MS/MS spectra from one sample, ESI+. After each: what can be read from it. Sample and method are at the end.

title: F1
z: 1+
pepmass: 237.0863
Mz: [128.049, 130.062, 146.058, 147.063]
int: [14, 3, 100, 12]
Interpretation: C11H13N2O4+; most likely C11H12N2O4 as [M+H]+. No structure assigned. Confidence 0.73. RT 23 s.
Candidates for C11H12N2O4 [M+H]+, with the chance of each: 3-(3-hydroxy-2-oxo-2,3-dihydro-1H-indol-3-yl)-alanine, NC(CC1(O)C(=O)Nc2ccccc21)C(=O)O, p=22% | Formylkynurenine, NC(CC(=O)c1ccccc1NC=O)C(=O)O, p=11% | something else, p=67%
Assigned peaks: 128.049 C9H6N+ | 146.058 C9H8NO+ loss of C2H5NO3

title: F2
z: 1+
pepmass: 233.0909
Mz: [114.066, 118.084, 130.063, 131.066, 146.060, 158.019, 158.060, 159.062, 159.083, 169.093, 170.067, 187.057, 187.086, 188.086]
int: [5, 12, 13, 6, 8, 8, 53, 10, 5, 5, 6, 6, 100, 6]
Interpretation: C12H13N2O3+; most likely C12H12N2O3 as [M+H]+. No structure assigned. Confidence 0.92. RT 37 s.
Candidates for C12H12N2O3 [M+H]+, with the chance of each: 2-oxospiro[1H-indole-3,4'-pyrrolidine]-2'-carboxylic acid, O=C(O)C1CC2(CN1)C(=O)Nc1ccccc12, p=46% | O=C(O)C1CCC2Nc3ccccc3C(=O)N21, p=23% | something else, p=31%
Assigned peaks: 130.063 C9H8N+ | 146.060 C9H8NO+ loss of C3H5NO2 | 158.060 C10H8NO+ loss of C2H5NO2 | 187.086 C11H11N2O+ loss of CH2O2

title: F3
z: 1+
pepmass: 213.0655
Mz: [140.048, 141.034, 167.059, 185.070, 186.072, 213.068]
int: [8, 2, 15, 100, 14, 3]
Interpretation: C12H9N2O2+; most likely C12H8N2O2 as [M+H]+. No structure assigned. Confidence 1.00. RT 155 s.
Candidates for C12H8N2O2 [M+H]+, with the chance of each: 9H-pyrido[3,4-b]indole-3-carboxylic acid, O=C(O)c1cc2c(cn1)[nH]c1ccccc12, p=24% | 1,6-Phenazinediol, O=c1cccc2[nH]c3c(O)cccc3nc1-2, p=5% | something else, p=71%
Assigned peaks: 140.048 C10H6N+ loss of C2H3NO2 | 167.059 C11H7N2+ loss of CH2O2 | 185.070 C11H9N2O+ loss of CO

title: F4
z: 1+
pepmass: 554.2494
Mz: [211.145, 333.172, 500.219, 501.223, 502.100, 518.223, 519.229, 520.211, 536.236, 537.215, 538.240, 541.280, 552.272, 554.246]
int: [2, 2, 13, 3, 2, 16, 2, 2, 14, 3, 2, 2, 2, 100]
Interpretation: Ion C27H33FN7O5+; neutral C27H32FN7O5, RDBE 15; structure open. RT 229 s.
Assigned peaks: 211.145 C8H20FN2O3+ | 500.219 C27H27FN7O2+ loss of 3 H2O | 519.229 C27H31N6O5+ loss of H2FN | 520.211 C26H27FN7O4+ loss of CH6O | 536.236 C27H31FN7O4+ loss of H2O | 554.246 C27H33FN7O5+ precursor

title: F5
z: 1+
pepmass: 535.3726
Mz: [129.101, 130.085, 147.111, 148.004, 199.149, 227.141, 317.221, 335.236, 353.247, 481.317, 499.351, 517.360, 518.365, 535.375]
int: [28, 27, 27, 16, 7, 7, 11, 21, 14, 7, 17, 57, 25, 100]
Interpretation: C30H51N2O6+; most likely C30H50N2O6 as [M+H]+. No structure assigned. Likely class: Steroids and steroid derivatives. Confidence 0.92. RT 232 s.
Candidates for C30H50N2O6 [M+H]+, with the chance of each: CC(CCC(=O)NC(CCCCN)C(=O)O)C1CCC2C3C(=O)CC4CC(O)CCC4(C)C3CC(O)C12C (in silico), p=18% | something else, p=82%
Assigned peaks: 129.101 C6H13N2O+ | 130.085 C6H12NO2+ | 227.141 C16H19O+ | 317.221 C19H29N2O2+ | 499.351 C30H47N2O4+ loss of 2 H2O | 517.360 C30H49N2O5+ loss of H2O | 535.375 C30H51N2O6+ precursor

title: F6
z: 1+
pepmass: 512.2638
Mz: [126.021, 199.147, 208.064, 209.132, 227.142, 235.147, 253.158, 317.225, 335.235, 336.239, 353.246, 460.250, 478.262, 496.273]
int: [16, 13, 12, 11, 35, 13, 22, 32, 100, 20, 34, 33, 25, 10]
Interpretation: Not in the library, but it fragments like a known compound (CC(CCC(=O)NCCS(=O)(=O)O)C1CCC2C3C(O)CC4CC(=O)CCC4(C)C3CC(O)C12C) offset by -2.0157 = -H2. Likely C26H41NO7S, observed as [M+H]+. Probably two fewer hydrogens (one more ring or double bond); the site is not known. RT 239 s.
Assigned peaks: 126.021 C2H8NO3S+ | 199.147 C15H19+ | 208.064 C7H14NO4S+ | 209.132 C16H17+ | 227.142 C16H19O+ | 235.147 C18H19+ | 253.158 C18H21O+ | 317.225 C24H29+ | 335.235 C24H31O+ | 353.246 C24H33O2+

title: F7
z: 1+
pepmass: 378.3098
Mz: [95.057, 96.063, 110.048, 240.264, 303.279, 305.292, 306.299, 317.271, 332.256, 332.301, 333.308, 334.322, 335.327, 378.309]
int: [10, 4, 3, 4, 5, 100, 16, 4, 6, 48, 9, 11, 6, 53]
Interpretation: C22H40N3O2+; most likely C22H39N3O2 as [M+H]+. No structure assigned. Likely class: Carboxylic acids and derivatives. Confidence 0.95. RT 301 s.
Candidates for C22H39N3O2 [M+H]+, with the chance of each: CCCCCCCCCCCCCCCC1NC(C(=O)O)Cc2[nH]cnc21 (in silico), p=19% | something else, p=81%
Assigned peaks: 303.279 C20H35N2+ loss of C2H5NO2 | 305.292 C20H37N2+ loss of C2H3NO2 | 332.256 C21H34NO2+ loss of CH6N2 | 334.322 C21H40N3+ loss of CO2 | 378.309 C22H40N3O2+ precursor

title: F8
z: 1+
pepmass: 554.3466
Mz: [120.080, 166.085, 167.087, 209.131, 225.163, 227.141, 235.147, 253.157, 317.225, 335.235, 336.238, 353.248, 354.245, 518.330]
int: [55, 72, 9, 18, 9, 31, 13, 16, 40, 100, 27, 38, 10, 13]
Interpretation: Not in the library, but it fragments like Phe-gMCA (CC(CCC(=O)NC(Cc1ccccc1)C(=O)O)C1CCC2C3C(O)C(O)C4CC(O)CCC4(C)C3CCC12C) offset by -2.0157 = -H2. So [M+H]+ of C33H47NO6. The formula is firmer than the structure. RT 302 s.
Assigned peaks: 120.080 C8H10N+ | 166.085 C9H12NO2+ | 209.131 C16H17+ | 225.163 C17H21+ | 227.141 C16H19O+ | 235.147 C18H19+ | 253.157 C18H21O+ | 317.225 C24H29+ | 335.235 C24H31O+ | 353.248 C24H33O2+

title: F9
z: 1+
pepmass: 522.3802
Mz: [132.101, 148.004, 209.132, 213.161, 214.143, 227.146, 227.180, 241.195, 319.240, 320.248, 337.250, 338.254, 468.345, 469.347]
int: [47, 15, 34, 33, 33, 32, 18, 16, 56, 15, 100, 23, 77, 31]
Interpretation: Level 3: C30H51NO6 | [M+H]+ | Leucocholic acid or isomer | CC(C)CC(NC(=O)CCC(C)C1CCC2C3C(O)CC4CC(O)CCC4(C)C3CC(O)C12C)C(=O)O Could also be Ile-CA (CCC(C)C(NC(=O)CCC(C)C1CCC2C3C(O)CC4CC(O)CCC4(C)C3CC(O)C12C)C(=O)O). RT 312 s.
Assigned peaks: 132.101 C6H14NO2+ | 209.132 C16H17+ | 213.161 C16H21+ | 214.143 C11H20NO3+ | 227.180 C17H23+ | 241.195 C18H25+ | 468.345 C30H46NO3+ loss of 3 H2O

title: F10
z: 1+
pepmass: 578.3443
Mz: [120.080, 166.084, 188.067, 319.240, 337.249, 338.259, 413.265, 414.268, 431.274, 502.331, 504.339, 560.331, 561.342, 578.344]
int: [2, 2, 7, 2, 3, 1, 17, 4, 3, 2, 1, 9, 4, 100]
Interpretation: Level 2: Phe-CA | C33H49NO6 | [M+Na]+ | CC(CCC(=O)NC(Cc1ccccc1)C(=O)O)C1CCC2C3C(O)CC4CC(O)CCC4(C)C3CC(O)C12C. RT 317 s.
Assigned peaks: 120.080 C8H10N+ phenylalanine immonium | 188.067 C9H11NNaO2+ | 560.331 C33H47NNaO5+ loss of H2O | 578.344 C33H49NNaO6+ precursor

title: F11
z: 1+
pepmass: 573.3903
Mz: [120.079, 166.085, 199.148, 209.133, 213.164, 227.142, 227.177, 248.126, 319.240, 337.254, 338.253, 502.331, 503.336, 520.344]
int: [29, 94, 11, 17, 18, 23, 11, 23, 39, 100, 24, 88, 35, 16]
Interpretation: Level 3: C33H49NO6 | [M+NH4]+ | Phe-CA or isomer | CC(CCC(=O)NC(Cc1ccccc1)C(=O)O)C1CCC2C3C(O)CC4CC(O)CCC4(C)C3CC(O)C12C. RT 317 s.
Assigned peaks: 120.079 C8H10N+ | 166.085 C9H12NO2+ | 199.148 C15H19+ | 213.164 C16H21+ | 227.142 C16H19O+ | 227.177 C17H23+ | 248.126 C14H18NO3+ | 319.240 C24H31+ | 337.254 C17H37O6+ | 502.331 C33H44NO3+ loss of H9NO3 | 520.344 C33H46NO4+ loss of 2 H2O + NH3

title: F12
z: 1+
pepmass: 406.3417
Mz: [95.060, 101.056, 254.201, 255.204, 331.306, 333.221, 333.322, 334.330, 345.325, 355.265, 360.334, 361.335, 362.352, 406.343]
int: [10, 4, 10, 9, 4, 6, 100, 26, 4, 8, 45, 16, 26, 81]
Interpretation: C24H44N3O2+; most likely C24H43N3O2 as [M+H]+. No structure assigned. Likely class: Carboxylic acids and derivatives. Confidence 0.95. RT 327 s.
Assigned peaks: 95.060 C5H7N2+ | 255.204 C14H27N2O2+ | 333.322 C22H41N2+ loss of C2H3NO2 | 360.334 C23H42N3+ loss of CH2O2 | 362.352 C23H44N3+ loss of CO2 | 406.343 C24H44N3O2+ precursor

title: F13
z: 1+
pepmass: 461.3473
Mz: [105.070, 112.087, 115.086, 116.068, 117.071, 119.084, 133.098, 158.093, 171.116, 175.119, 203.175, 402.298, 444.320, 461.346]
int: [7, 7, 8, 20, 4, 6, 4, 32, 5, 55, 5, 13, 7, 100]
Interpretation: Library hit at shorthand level: FA 20:4 amide of arginine | C26H44N4O3 | [M+H]+. The chain is known only by its carbons and double bonds. Class: N-acyl amide. RT 328 s.
Assigned peaks: 105.070 C8H9+ | 112.087 C5H10N3+ | 115.086 C5H11N2O+ | 119.084 C9H11+ | 133.098 C5H13N2O2+ | 171.116 C13H15+ | 175.119 C6H15N4O2+ | 203.175 C10H23N2O2+ | 402.298 C25H40NO3+ loss of CH5N3 | 444.320 C26H42N3O3+ loss of NH3 | 461.346 C26H45N4O3+ precursor

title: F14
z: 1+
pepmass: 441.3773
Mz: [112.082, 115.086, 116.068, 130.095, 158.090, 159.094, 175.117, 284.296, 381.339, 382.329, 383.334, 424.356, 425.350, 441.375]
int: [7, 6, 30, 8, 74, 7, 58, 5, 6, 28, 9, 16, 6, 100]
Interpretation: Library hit: CCCCCCCCCCCCCCCCCC(=O)NC(CCCN=C(N)N)C(=O)O; C24H48N4O3; [M+H]+. The spectrum does not place double bonds or branches. RT 357 s.
Assigned peaks: 115.086 C5H11N2O+ | 175.117 C6H15N4O2+ | 284.296 C18H38NO+ | 382.329 C23H44NO3+ loss of CH5N3 | 441.375 C24H49N4O3+ precursor

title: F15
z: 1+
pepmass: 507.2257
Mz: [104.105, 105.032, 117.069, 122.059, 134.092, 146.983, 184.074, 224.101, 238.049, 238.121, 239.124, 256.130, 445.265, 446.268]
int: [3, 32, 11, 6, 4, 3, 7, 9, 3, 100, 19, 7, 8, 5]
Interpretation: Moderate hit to Asperphenamate, O=C(NC(COC(=O)C(Cc1ccccc1)NC(=O)c1ccccc1)Cc1ccccc1)c1ccccc1; C32H30N2O4 as [M+H]+. The formula is firmer than the structure. Class: Carboxylic acids and derivatives. RT 359 s.
Assigned peaks: 105.032 C7H5O+ | 117.069 C9H9+ | 122.059 C7H8NO+ | 238.121 C16H16NO+ | 256.130 C16H18NO2+

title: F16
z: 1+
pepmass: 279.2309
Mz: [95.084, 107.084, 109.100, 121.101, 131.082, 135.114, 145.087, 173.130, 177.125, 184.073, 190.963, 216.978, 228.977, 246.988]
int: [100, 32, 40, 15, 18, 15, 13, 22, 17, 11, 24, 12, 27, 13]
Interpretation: Composition C18H31O2+; not identified further. Confidence 0.99. RT 361 s.
Assigned peaks: 95.084 C7H11+ | 107.084 C8H11+ | 109.100 C8H13+ | 121.101 C9H13+ | 177.125 C12H17O+

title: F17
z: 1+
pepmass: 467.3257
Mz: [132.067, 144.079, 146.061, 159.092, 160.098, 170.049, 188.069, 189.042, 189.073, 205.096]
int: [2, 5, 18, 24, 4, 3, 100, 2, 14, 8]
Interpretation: Lipid FA 18:2 amide of tryptophan (C29H42N2O3, [M+H]+), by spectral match. Compound class: N-acyl amide. RT 425 s.
Assigned peaks: 144.079 C10H10N+ | 159.092 C10H11N2+ | 188.069 C11H10NO2+ | 205.096 C11H13N2O2+

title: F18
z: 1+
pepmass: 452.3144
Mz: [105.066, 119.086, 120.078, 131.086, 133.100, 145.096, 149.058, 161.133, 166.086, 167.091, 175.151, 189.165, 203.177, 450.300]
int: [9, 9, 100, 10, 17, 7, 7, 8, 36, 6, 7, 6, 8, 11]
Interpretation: C29H41NO3, [M+H]+: FA 20:4 amide of phenylalanine or an isomer (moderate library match). Belongs to N-acyl amide. RT 437 s.
Assigned peaks: 119.086 C9H11+ | 131.086 C10H11+ | 133.100 C10H13+ | 149.058 C9H9O2+ | 161.133 C12H17+ | 166.086 C9H12NO2+ | 203.177 C15H23+

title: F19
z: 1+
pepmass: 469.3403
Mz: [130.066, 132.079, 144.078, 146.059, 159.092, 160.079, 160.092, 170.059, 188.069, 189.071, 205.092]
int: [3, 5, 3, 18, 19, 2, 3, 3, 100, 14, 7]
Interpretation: Composition C29H45N2O3+; not identified further. Likely class: Carboxylic acids and derivatives. Confidence 1.00. RT 444 s.
Assigned peaks: 132.079 C9H10N+ | 146.059 C9H8NO+ | 159.092 C10H11N2+ | 188.069 C11H10NO2+

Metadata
Source given for the study: animalia
MS platform: maXis
Preparation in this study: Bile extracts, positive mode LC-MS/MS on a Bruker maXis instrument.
Material: bile
Method: positive mode LC-MS/MS, maXis
Dataset: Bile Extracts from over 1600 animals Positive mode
